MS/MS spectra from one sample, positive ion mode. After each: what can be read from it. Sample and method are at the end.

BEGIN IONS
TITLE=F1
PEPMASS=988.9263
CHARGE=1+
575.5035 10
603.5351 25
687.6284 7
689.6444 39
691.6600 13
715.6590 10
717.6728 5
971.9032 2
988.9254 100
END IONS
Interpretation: [M+NH4]+ of TG 60:2, C63H118O6 (rule-based lipid annotation). Eluted at 695 s.
Fragment ions: 575.5035 C37H67O4+; 603.5351 C39H71O4+; 687.6284 C45H83O4+; 689.6444 C45H85O4+; 691.6600 C45H87O4+; 715.6590 C47H87O4+; 717.6728 C47H89O4+; 971.9032 C63H119O6+ loss of NH3; 988.9254 C63H122NO6+ (precursor)

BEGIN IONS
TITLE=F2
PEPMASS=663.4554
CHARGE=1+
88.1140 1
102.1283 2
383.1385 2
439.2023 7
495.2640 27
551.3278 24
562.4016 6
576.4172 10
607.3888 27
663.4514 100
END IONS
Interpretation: Formula C42H63O4P, ion [M+H]+. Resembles Tris(2,4-di-tert-butylphenyl)phosphate (CC(C)(C)c1ccc(OP(=O)(Oc2ccc(C(C)(C)C)cc2C(C)(C)C)Oc2ccc(C(C)(C)C)cc2C(C)(C)C)c(C(C)(C)C)c1) but not peak for peak; possibly an isomer. Compound class: Organic phosphoric acids and derivatives. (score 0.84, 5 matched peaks). Eluted at 778 s.
Fragment ions: 439.2023 C26H32O4P+; 495.2640 C30H40O4P+; 551.3278 C34H48O4P+; 607.3888 C38H56O4P+ loss of C4H8; 663.4514 C42H64O4P+ (precursor)

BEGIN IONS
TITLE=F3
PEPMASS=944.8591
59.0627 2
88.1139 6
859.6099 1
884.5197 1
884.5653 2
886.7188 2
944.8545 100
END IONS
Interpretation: Not annotated. Eluted at 882 s.

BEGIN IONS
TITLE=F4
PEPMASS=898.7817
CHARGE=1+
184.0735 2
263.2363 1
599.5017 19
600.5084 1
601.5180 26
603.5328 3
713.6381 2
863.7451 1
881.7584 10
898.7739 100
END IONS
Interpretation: triacylglycerol; TG 54:5; C57H100O6; [M+NH4]+. Eluted at 915 s.
Fragment ions: 599.5017 C39H67O4+; 601.5180 C39H69O4+; 603.5328 C39H71O4+; 863.7451 C57H99O5+ loss of H2O + NH3; 881.7584 C57H101O6+ loss of NH3

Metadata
Source: Mus musculus
Health: diabetic
Genotype: db/db
Enos background: +/+
Material: sciatic nerve
Data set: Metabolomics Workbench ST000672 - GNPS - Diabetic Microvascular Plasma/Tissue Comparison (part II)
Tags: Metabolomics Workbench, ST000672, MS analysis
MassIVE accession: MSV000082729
